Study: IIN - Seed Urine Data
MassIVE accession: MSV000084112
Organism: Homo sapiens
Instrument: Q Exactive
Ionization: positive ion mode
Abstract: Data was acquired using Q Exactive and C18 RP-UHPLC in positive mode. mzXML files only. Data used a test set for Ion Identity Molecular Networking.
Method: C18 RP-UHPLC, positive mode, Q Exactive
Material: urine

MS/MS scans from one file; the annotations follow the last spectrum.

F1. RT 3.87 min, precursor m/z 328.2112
+++, 40-100%: 85.028 [C4H5O2+] / 328.212 [C17H30NO5+ (precursor)]
++, 10-40%: 55.055 [C4H7+] / 60.081 [C3H10N+] / 83.086 [C6H11+]
+, 0-10%: 81.070 [C6H9+] / 93.070 [C7H9+] / 95.086 [C7H11+] / 97.065 / 105.070 [C8H9+] / 107.085 [C8H11+] / 121.101 [C9H13+] / 123.080 / 125.096 / 133.101 / 144.102 / 145.101 [C11H13+] / 152.032 / 175.076 / 263.161 / 269.139 [C14H21O5+ loss of C3H9N]
F2. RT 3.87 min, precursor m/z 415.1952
+++, 40-100%: 135.117 [C10H15+] / 239.164 [C14H23O3+]
++, 10-40%: 60.081 / 67.055 [C5H7+] / 81.070 [C6H9+] / 85.028 [C4H5O2+] / 93.070 [C7H9+] / 95.086 [C7H11+] / 107.085 [C8H11+] / 109.101 [C8H13+] / 119.085 [C9H11+] / 121.101 [C9H13+] / 133.101 [C10H13+] / 153.127 [C10H17O+] / 161.132 [C12H17+] / 203.143 [C14H19O+] / 221.133 [C17H17+] / 221.154 [C14H21O2+] / 237.147 / 238.150
+, 0-10%: 69.070 [C5H9+] / 71.049 [C4H7O+] / 103.054 [C8H7+] / 115.039 [C5H7O3+] / 123.117 [C9H15+] / 145.102 [C11H13+] / 147.117 [C11H15+] / 149.097 [C10H13O+] / 175.148 [C13H19+] / 177.128 [C12H17O+] / 179.106 [C11H15O2+] / 179.142 [C12H19O+] / 193.102 [C15H13+] / 239.144 [C17H19O+] / 240.168 / 290.100
F3. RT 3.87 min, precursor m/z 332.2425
+++, 40-100%: 85.028 [C4H5O2+] / 332.243 [C17H34NO5+ (precursor)]
++, 10-40%: 60.081 [C3H10N+]
+, 0-10%: 103.039 [C4H7O3+] / 135.117 [C10H15+] / 144.102 / 145.049 [C6H9O4+] / 153.127 [C10H17O+] / 255.159
F4. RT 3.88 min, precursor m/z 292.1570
+++, 40-100%: 69.070 [C5H9+] / 135.117 [C10H15+] / 153.127 [C10H17O+]
++, 10-40%: 77.006 [C2H5OS+] / 81.070 [C6H9+] / 83.086 [C6H11+] / 93.070 [C7H9+] / 94.032 [C2H8NOS+] / 95.085 [C7H11+] / 97.065 [C6H9O+] / 107.085 [C8H11+] / 111.117 [C8H15+] / 122.027 [C3H8NO2S+] / 130.050 [C5H8NO3+] / 143.089 [C8H15S+] / 164.037 [C5H10NO3S+] / 171.138 [C10H19O2+] / 187.115 [C10H19OS+] / 275.130 [C13H23O4S+ loss of NH3]
+, 0-10%: 55.018 [C3H3O+] / 55.055 [C4H7+] / 57.034 [C3H5O+] / 57.070 [C4H9+] / 67.055 [C5H7+] / 71.049 [C4H7O+] / 76.022 [C2H6NS+] / 79.001 / 79.054 [C6H7+] / 88.039 [C3H6NO2+] / 96.028 / 109.101 [C8H13+] / 111.080 [C7H11O+] / 123.117 [C9H15+] / 136.120 / 154.131 / 292.158 [C13H26NO4S+ (precursor)]
F5. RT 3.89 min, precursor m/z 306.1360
+++, 40-100%: 76.022 [C2H6NS+] / 118.032 [C4H8NOS+] / 125.096 [C8H13O+] / 146.027 [C5H8NO2S+] / 200.110 [C10H18NOS+]
++, 10-40%: 55.018 [C3H3O+] / 55.055 [C4H7+] / 84.044 [C4H6NO+] / 97.101 [C7H13+] / 130.050 [C5H8NO3+] / 218.121 [C10H20NO2S+ loss of C3H4O3] / 224.110 [C12H18NOS+ loss of CH6O4] / 242.121 [C12H20NO2S+ loss of CH2O2 + H2O] / 247.099 [C11H19O4S+ loss of C2H5NO] / 260.131 [C12H22NO3S+ loss of CH2O2]
+, 0-10%: 69.070 [C5H9+] / 79.054 / 81.070 [C6H9+] / 83.086 [C6H11+] / 88.039 [C3H6NO2+] / 102.055 [C4H8NO2+] / 107.085 [C8H11+] / 115.058 [C6H11S+] / 122.027 [C3H8NO2S+] / 126.099 / 143.106 [C8H15O2+] / 163.148 / 180.102 / 201.113 / 205.158 / 223.169 / 246.116 [C11H20NO3S+ loss of C2H4O2] / 264.126 [C11H22NO4S+ loss of C2H2O]

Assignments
F1 (328.2112): acylcarnitine; CAR 10:2;O; C17H29NO5; [M+H]+. Only the carbons, unsaturation and extra oxygens of the chain are known.
F2 (415.1952): The ion is C20H31O9+.
F3 (332.2425): acylcarnitine; CAR 10:0;O; C17H33NO5; [M+H]+.
F4 (292.1570): Ion C13H26NO4S+, likely [M+H]+ of C13H25NO4S; structure open.
Candidates for C13H25NO4S [M+H]+, with the chance of each: CCCCCCCC(CC(=O)O)SCC(N)C(=O)O (in silico) 0.17; none of these 0.83
F5 (306.1360): Ion C13H24NO5S+, likely [M+H]+ of C13H23NO5S; structure open. Class: Carboxylic acids and derivatives.
